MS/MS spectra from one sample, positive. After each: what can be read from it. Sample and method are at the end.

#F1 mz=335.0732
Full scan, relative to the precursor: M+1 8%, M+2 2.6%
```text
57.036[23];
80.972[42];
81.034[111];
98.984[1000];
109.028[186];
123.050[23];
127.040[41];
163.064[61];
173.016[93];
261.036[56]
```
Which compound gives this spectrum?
Ion C9H20O11P+, likely [M+H]+ of C9H19O11P; structure open. Likely class: Glycerophospholipids. RT = 442 s.
Annotated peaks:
- 80.972 H2O3P+
- 81.034 C5H5O+
- 98.984 H4O4P+
- 109.028 C6H5O2+
- 127.040 C6H7O3+
- 261.036 C6H14O9P+ (loss of C3H6O2)
Structure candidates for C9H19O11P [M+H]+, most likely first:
- Glycerylphosphoinositol, O=P(O)(OCC(O)CO)OC1C(O)C(O)C(O)C(O)C1O, p=0.39
- O=P(O)(OCC(O)CO)OC1OC(CO)C(O)C(O)C1O, p=0.04
- O=P(O)(OC(CO)CO)OC1C(O)C(O)C(O)C(O)C1O (in silico), p=0.03
- none of these, p=0.54

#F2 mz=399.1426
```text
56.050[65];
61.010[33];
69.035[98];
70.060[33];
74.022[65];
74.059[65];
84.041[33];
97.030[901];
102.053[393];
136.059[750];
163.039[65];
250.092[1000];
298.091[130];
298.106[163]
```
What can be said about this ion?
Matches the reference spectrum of S-adenosyl-L-methionine. Formula C15H23N6O5S, ion [M]+, structure n1cnc2c(ncn2C2OC(C[S+](C)CCC(N)C(=O)O)C(O)C2O)c1N. RT = 447 s.
Annotated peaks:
- 56.050 C3H6N+
- 61.010 C2H5S+
- 69.035 C4H5O+
- 74.059 C3H8NO+
- 136.059 C4H10NO4+

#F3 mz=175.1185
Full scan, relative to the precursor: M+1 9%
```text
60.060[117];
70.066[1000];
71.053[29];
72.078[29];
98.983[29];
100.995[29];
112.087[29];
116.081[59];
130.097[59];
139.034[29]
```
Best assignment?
[M+H]+, C6H14N4O2, N=C(N)NCCCC(N)C(=O)O, Arginine [level 2]. Compound class: Organic acids and derivatives / Carboxylic acids and derivatives. RT = 449 s.
Annotated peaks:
- 70.066 C4H8N+
- 112.087 C5H10N3+ (loss of CH5NO2)
- 130.097 C5H12N3O+ (loss of CH3NO)

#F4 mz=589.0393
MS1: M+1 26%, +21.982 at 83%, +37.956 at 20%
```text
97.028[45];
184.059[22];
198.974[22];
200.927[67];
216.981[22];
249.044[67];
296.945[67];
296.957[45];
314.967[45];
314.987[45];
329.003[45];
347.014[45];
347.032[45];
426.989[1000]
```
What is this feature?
Level 3: C15H24N2O17P2 | [M+Na]+ | Uridine diphosphate glucose or isomer | O=c1ccn(C2OC(COP(=O)(O)OP(=O)(O)OC3OC(CO)C(O)C(O)C3O)C(O)C2O)c(=O)[nH]1. RT = 451 s

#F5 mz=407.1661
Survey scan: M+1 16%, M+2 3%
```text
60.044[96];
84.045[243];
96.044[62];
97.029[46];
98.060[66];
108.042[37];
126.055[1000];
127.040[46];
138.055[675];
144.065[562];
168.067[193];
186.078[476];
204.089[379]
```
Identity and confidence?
Ion formula C16H27N2O10+; adduct and structure open. RT = 443 s.
Annotated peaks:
- 60.044 C2H6NO+
- 84.045 C4H6NO+
- 96.044 C5H6NO+
- 97.029 C5H5O2+
- 98.060 C5H8NO+
- 126.055 C6H8NO2+
- 127.040 C6H7O3+
- 138.055 C7H8NO2+
- 144.065 C6H10NO3+

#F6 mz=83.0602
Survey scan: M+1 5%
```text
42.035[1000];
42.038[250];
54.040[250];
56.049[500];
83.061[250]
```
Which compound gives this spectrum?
Ion formula C4H7N2+; adduct and structure open. Likely class: Azoles. RT = 382 s.
Annotated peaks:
- 42.035 C2H4N+ (loss of C2H3N)
- 56.049 C3H6N+ (loss of HCN)
- 83.061 C4H7N2+ (precursor)

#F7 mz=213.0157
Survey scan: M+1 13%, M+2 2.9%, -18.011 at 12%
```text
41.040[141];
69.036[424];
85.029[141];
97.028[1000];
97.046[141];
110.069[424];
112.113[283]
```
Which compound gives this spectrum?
Ion formula C5H10O7P+; adduct and structure open. RT = 427 s.
Annotated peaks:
- 41.040 C3H5+
- 85.029 C4H5O2+
- 97.028 C5H5O2+
Structure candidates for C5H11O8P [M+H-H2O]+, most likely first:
- Ribulose 5-phosphate, O=C(CO)C(O)C(O)COP(=O)(O)O, p=0.30
- Ribose 5-phosphate, O=P(O)(O)OCC1OC(O)C(O)C1O, p=0.25
- none of these, p=0.45

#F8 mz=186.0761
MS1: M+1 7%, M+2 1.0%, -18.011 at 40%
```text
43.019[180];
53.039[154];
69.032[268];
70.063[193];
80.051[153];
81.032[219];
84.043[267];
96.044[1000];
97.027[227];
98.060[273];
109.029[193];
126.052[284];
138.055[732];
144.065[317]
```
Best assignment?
Ion formula C8H12NO4+; adduct and structure open. RT = 441 s.
Annotated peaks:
- 43.019 C2H3O+
- 53.039 C4H5+
- 69.032 C4H5O+
- 80.051 C5H6N+
- 84.043 C4H6NO+
- 96.044 C5H6NO+ (loss of C3H6O3)
- 97.027 C5H5O2+ (loss of C3H7NO2)
- 98.060 C5H8NO+ (loss of C3H4O3)
- 109.029 C6H5O2+ (loss of C2H7NO2)
- 138.055 C7H8NO2+ (loss of CH4O2)
- 144.065 C6H10NO3+ (loss of C2H2O)

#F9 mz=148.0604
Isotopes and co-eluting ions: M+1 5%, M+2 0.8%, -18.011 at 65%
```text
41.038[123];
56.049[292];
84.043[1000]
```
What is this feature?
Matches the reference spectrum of glutamic acid. Formula C5H9NO4, ion [M+H]+, structure C(=O)(O)CCC(N)C(=O)O. RT = 401 s.
Annotated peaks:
- 41.038 C3H5+
- 56.049 C3H6N+ (loss of C2H4O4)
- 84.043 C4H6NO+ (loss of CH2O2 + H2O)

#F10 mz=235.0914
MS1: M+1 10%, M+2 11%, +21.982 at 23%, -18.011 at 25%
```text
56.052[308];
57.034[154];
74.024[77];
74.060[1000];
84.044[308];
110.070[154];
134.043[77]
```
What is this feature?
Ion C8H15N2O6+, likely [M+H]+ of C8H14N2O6; structure open. Likely class: Carboxylic acids and derivatives. RT = 424 s.
Annotated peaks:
- 57.034 C3H5O+
- 74.024 C2H4NO2+
- 74.060 C3H8NO+
- 84.044 C4H6NO+
Structure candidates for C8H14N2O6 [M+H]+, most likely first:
- Thr-Asp, CC(O)C(N)C(=O)NC(CC(=O)O)C(=O)O, p=0.43
- none of these, p=0.57

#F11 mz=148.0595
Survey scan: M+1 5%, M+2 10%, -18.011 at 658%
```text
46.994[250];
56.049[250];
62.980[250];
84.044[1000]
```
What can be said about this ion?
Ion formula C5H10NO4+; adduct and structure open. Likely class: Carboxylic acids and derivatives. Possibly formed in the source. RT = 395 s.
Annotated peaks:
- 56.049 C3H6N+ (loss of C2H4O4)
- 84.044 C4H6NO+ (loss of CH2O2 + H2O)

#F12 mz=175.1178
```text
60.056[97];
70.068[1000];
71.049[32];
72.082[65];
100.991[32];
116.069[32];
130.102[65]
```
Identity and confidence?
Arginine, C6H14N4O2, [M+H]+, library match (level 2). SMILES N=C(N)NCCCC(N)C(=O)O. RT = 447 s.
Annotated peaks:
- 71.049 C4H7O+
- 72.082 C4H10N+

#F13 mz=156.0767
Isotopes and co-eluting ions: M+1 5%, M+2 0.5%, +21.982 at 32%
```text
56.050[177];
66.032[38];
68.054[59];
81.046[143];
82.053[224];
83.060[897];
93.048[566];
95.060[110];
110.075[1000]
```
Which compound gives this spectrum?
C6H9N3O2, seen as [M+H]+. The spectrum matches histidine, NC(Cc1cnc[nH]1)C(=O)O (MSI level 2). Class: Carboxylic acids and derivatives. RT = 384 s.
Annotated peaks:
- 56.050 C3H6N+
- 81.046 C4H5N2+ (loss of C2H5NO2)
- 83.060 C4H7N2+ (loss of C2H3NO2)
- 95.060 C5H7N2+ (loss of CH3NO2)

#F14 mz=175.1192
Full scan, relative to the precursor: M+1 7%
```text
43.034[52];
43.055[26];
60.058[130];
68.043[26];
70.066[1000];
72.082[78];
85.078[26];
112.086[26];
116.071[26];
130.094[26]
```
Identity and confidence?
Neutral formula C6H14N4O2 ([M+H]+); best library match Arginine, SMILES N=C(N)NCCCC(N)C(=O)O. RT = 381 s.
Annotated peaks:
- 70.066 C4H8N+
- 72.082 C4H10N+
- 112.086 C5H10N3+ (loss of CH5NO2)
- 116.071 C5H10NO2+ (loss of CH5N3)

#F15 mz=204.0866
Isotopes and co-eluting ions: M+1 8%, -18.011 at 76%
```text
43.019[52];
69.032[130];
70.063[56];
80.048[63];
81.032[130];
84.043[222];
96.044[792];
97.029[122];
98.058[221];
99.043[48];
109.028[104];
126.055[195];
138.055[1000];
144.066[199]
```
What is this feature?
Ion formula C8H14NO5+; adduct and structure open. Likely class: Organooxygen compounds. RT = 440 s.
Annotated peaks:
- 43.019 C2H3O+
- 69.032 C4H5O+
- 80.048 C5H6N+
- 84.043 C4H6NO+
- 96.044 C5H6NO+
- 97.029 C5H5O2+
- 99.043 C5H7O2+
- 109.028 C6H5O2+ (loss of C2H9NO3)
- 126.055 C6H8NO2+ (loss of C2H6O3)
- 138.055 C7H8NO2+ (loss of CH6O3)
- 144.066 C6H10NO3+ (loss of C2H4O2)

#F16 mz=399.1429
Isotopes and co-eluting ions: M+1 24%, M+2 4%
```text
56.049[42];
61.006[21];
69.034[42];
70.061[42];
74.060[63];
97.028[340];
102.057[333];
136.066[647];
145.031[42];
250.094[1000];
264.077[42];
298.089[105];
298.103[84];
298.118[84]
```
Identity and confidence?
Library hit: S-adenosyl-L-methionine; C15H22N6O5S; [M+H]+; c1(N)ncnc2c1ncn2C1OC(C[S+](C)CCC(N)C(=O)[O-])C(O)C1O. RT = 446 s.
Annotated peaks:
- 56.049 C3H6N+
- 69.034 C4H5O+
- 74.060 C3H8NO+
- 97.028 C5H5O2+
- 145.031 C6H9O2S+
- 250.094 C10H12N5O3+

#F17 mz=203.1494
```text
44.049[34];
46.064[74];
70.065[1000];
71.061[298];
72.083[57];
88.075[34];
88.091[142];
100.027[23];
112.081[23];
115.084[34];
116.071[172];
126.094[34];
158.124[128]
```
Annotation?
Ion C8H19N4O2+, likely [M+H]+ of C8H18N4O2; structure open. Likely class: Carboxylic acids and derivatives. RT = 446 s.
Annotated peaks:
- 46.064 C2H8N+
- 70.065 C4H8N+
- 71.061 C3H7N2+
- 116.071 C5H10NO2+ (loss of C3H9N3)

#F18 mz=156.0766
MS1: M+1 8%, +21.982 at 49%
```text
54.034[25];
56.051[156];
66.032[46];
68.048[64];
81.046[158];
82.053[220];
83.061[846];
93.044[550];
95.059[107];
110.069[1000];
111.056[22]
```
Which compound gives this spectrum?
C6H9N3O2, seen as [M+H]+. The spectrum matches histidine, NC(Cc1cnc[nH]1)C(=O)O (MSI level 2). Regioisomers cannot be ruled out by MS2. Compound class: Organic acids and derivatives > Carboxylic acids and derivatives. RT = 382 s.
Annotated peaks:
- 54.034 C3H4N+
- 81.046 C4H5N2+ (loss of C2H5NO2)
- 83.061 C4H7N2+ (loss of C2H3NO2)
- 93.044 C5H5N2+ (loss of CH5NO2)
- 95.059 C5H7N2+ (loss of CH3NO2)

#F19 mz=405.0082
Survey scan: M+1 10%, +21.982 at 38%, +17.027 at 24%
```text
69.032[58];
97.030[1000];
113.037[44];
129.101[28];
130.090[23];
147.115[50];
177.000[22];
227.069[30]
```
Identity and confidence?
Neutral formula C9H14N2O12P2 ([M+H]+); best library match Uridine 5'-diphosphate, SMILES O=c1ccn(C2OC(COP(=O)(O)OP(=O)(O)O)C(O)C2O)c(=O)[nH]1. RT = 441 s.
Annotated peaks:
- 69.032 C4H5O+

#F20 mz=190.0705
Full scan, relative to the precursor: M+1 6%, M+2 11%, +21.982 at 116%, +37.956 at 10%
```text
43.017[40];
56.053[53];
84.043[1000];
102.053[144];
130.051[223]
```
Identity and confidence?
[M+H]+, C7H11NO5, CC(=O)NC(CCC(=O)O)C(=O)O, N-acetyl-dl-glutamic acid [level 2]. Compound class: Organic acids and derivatives > Carboxylic acids and derivatives. RT = 396 s.
Annotated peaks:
- 84.043 C4H6NO+
- 130.051 C5H8NO3+ (loss of C2H4O2)

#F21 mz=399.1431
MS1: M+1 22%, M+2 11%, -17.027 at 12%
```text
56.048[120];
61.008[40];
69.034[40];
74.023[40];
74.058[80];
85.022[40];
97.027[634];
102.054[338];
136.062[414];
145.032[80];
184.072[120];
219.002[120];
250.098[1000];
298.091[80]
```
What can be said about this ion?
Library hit: S-adenosyl-L-methionine; C15H22N6O5S; [M+H]+; C[S+](CCC(N)C(=O)[O-])CC1OC(n2cnc3c(N)ncnc32)C(O)C1O. Belongs to 5-deoxyribonucleosides. RT = 385 s.
Annotated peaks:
- 69.034 C4H5O+
- 74.023 C2H4NO2+
- 102.054 C4H8NO2+
- 136.062 C5H6N5+ protonated adenine
- 145.032 C6H9O2S+
- 298.091 C14H12N5O3+

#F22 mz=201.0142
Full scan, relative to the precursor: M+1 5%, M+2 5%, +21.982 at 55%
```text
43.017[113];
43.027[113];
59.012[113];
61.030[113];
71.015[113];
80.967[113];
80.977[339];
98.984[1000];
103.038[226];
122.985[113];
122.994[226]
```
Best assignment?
Ion C4H10O7P+, likely [M+H]+ of C4H9O7P; structure open. RT = 409 s.
Annotated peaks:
- 43.017 C2H3O+
- 59.012 C2H3O2+
- 98.984 H4O4P+
- 103.038 C4H7O3+ (loss of H3PO4)
- 122.985 C2H4O4P+ (loss of C2H6O3)
Structure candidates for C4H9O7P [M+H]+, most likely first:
- COC(=O)C(O)COP(=O)(O)O (in silico), p=0.20
- Erythrose 4-phosphate, O=CC(O)C(O)COP(=O)(O)O, p=0.09
- none of these, p=0.71

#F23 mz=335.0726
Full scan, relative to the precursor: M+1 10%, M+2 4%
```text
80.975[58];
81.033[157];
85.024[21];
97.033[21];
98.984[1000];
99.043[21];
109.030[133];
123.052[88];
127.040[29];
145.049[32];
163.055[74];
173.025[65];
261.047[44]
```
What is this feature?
Ion C9H20O11P+, likely [M+H]+ of C9H19O11P; structure open. Likely class: Glycerophospholipids. RT = 438 s.
Annotated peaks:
- 80.975 H2O3P+
- 81.033 C5H5O+
- 98.984 H4O4P+
Structure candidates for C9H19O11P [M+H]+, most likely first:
- Glycerylphosphoinositol, O=P(O)(OCC(O)CO)OC1C(O)C(O)C(O)C(O)C1O, p=0.39
- O=P(O)(OCC(O)CO)OC1OC(CO)C(O)C(O)C1O, p=0.04
- O=P(O)(OC(CO)CO)OC1C(O)C(O)C(O)C(O)C1O (in silico), p=0.03
- none of these, p=0.54

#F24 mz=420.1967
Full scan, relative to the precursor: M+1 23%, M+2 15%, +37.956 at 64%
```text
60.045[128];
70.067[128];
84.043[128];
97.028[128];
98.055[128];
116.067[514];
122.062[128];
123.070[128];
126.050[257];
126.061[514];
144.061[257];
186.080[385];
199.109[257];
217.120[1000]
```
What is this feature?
Ion C17H30N3O9+, likely [M+H]+ of C17H29N3O9; structure open. Likely class: Organooxygen compounds. RT = 398 s.
Annotated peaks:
- 60.045 C2H6NO+
- 84.043 C4H6NO+
- 97.028 C5H5O2+
- 199.109 C9H15N2O3+
Structure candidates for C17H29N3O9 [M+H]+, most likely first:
- CC(=O)NC1C(OC(C)C(N)C(=O)N2CCCC2C(=O)O)OC(CO)C(O)C1O (in silico), p=0.20
- none of these, p=0.80

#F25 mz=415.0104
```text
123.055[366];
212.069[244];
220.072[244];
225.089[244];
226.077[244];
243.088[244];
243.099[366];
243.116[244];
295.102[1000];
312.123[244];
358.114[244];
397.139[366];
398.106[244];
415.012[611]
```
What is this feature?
Ion formula C10H17KN4NaO6S2+; adduct and structure open. This ion alone may not settle the call. RT = 414 s.
Annotated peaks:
- 123.055 C6H7N2O+
- 225.089 C7H17N2O4S+
- 226.077 C8H17KN3S+
- 243.088 C7H16N4NaO2S+
- 243.099 C9H17KN4Na+
- 295.102 C10H16N4NaO5+
- 415.012 C10H17KN4NaO6S2+ (precursor)

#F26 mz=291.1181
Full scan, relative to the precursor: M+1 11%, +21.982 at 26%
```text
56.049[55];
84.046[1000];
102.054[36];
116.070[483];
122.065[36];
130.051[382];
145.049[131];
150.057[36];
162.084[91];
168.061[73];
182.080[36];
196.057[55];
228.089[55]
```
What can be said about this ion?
Ion C11H19N2O7+, likely [M+H]+ of C11H18N2O7; structure open. Likely class: Carboxylic acids and derivatives. RT = 379 s.
Annotated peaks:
- 56.049 C3H6N+
- 84.046 C4H6NO+
- 116.070 C5H10NO2+
- 130.051 C5H8NO3+
- 145.049 C6H9O4+
Structure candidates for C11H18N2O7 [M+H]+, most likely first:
- COC(=O)CCC(NC(=O)CCC(N)C(=O)O)C(=O)O (in silico), p=0.22
- none of these, p=0.78

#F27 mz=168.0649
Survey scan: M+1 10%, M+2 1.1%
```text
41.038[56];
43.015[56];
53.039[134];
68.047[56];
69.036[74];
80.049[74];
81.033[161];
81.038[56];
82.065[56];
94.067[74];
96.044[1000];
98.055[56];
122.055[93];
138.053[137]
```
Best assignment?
Ion formula C8H10NO3+; adduct and structure open. RT = 439 s.
Annotated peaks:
- 41.038 C3H5+
- 53.039 C4H5+
- 80.049 C5H6N+ (loss of C3H4O3)
- 81.033 C5H5O+ (loss of C3H5NO2)
- 82.065 C5H8N+ (loss of C3H2O3)
- 96.044 C5H6NO+ (loss of C3H4O2)

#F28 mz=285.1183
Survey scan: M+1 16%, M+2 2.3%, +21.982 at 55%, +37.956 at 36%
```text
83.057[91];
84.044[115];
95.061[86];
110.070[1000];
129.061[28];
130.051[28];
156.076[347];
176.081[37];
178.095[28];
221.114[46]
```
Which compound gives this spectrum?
Ion C11H17N4O5+, likely [M+H]+ of C11H16N4O5; structure open. Likely class: Carboxylic acids and derivatives. RT = 433 s.
Annotated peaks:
- 84.044 C4H6NO+
- 95.061 C5H7N2+
- 110.070 C5H8N3+
- 156.076 C6H10N3O2+
Structure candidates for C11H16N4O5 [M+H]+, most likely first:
- Glutamylhistidine, NC(CCC(=O)O)C(=O)NC(Cc1c[nH]cn1)C(=O)O, p=0.23
- none of these, p=0.77

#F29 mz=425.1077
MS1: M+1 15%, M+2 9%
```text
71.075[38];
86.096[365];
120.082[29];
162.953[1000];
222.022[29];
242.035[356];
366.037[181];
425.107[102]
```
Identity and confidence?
Ion formula C13H27KN2O9P+; adduct and structure open. This ion alone may not settle the call. RT = 404 s.
Annotated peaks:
- 86.096 C5H12N+
- 242.035 C8H14KNO3P+
- 366.037 C10H18KNO9P+ (loss of C3H9N)
- 425.107 C13H27KN2O9P+ (precursor)

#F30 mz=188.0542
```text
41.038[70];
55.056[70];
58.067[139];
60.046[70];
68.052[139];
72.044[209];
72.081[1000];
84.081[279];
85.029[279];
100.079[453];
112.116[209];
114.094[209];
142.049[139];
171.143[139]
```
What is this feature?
Ion formula C7H10NO5+; adduct and structure open. RT = 424 s.
Annotated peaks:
- 41.038 C3H5+
- 72.044 C3H6NO+
- 72.081 C4H10N+
- 85.029 C4H5O2+
- 142.049 C6H8NO3+ (loss of CH2O2)

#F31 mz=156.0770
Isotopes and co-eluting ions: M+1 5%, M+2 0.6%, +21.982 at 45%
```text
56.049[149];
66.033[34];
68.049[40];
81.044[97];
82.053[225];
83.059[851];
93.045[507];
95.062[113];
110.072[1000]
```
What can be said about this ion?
Neutral formula C6H9N3O2 ([M+H]+); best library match histidine, SMILES NC(Cc1cnc[nH]1)C(=O)O. (Organic acids and derivatives / Carboxylic acids and derivatives). RT = 384 s.
Annotated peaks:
- 56.049 C3H6N+
- 68.049 C4H6N+ (loss of C2H4N2O2)
- 81.044 C4H5N2+ (loss of C2H5NO2)
- 83.059 C4H7N2+ (loss of C2H3NO2)
- 93.045 C5H5N2+ (loss of CH5NO2)
- 110.072 C5H8N3+ histidine immonium

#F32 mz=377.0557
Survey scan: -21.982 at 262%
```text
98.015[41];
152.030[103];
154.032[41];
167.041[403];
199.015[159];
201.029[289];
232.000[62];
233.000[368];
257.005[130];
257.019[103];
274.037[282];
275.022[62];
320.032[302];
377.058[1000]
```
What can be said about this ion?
Ion C10H18N4NaO6S2+, likely [M+Na]+ of C10H18N4O6S2; structure open. Likely class: Carboxylic acids and derivatives. RT = 414 s.
Annotated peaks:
- 154.032 C7H8NOS+
- 232.000 C4H7N3NaO5S+
- 257.005 C9H9N2O3S2+
- 257.019 C7H10N2NaO5S+
- 320.032 C8H15N3NaO5S2+ (loss of C2H3NO)
- 377.058 C10H18N4NaO6S2+ (precursor)
Structure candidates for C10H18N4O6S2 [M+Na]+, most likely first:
- Cys-Gly disulfide, NC(CSSCC(N)C(=O)NCC(=O)O)C(=O)NCC(=O)O, p=0.47
- NCC(=O)NC(CSSCC(NC(=O)CN)C(=O)O)C(=O)O, p=0.06
- NCC(=O)NC(CSSCC(N)C(=O)NCC(=O)O)C(=O)O, p=0.04
- none of these, p=0.43

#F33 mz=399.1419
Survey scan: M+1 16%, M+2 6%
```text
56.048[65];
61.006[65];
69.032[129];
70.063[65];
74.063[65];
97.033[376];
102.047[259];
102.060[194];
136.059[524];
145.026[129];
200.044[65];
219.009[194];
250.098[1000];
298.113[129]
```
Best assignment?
Ion formula C15H23N6O5S+; adduct and structure open. Likely class: 5'-deoxyribonucleosides. RT = 381 s.
Annotated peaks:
- 136.059 C4H10NO4+

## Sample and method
Sample origin: Homo sapiens
Mass spectrometer: ABI Sciex 6600 TripleTOF
Strain: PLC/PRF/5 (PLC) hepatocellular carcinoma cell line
Material: Cultured cells
Genotype: wild type
This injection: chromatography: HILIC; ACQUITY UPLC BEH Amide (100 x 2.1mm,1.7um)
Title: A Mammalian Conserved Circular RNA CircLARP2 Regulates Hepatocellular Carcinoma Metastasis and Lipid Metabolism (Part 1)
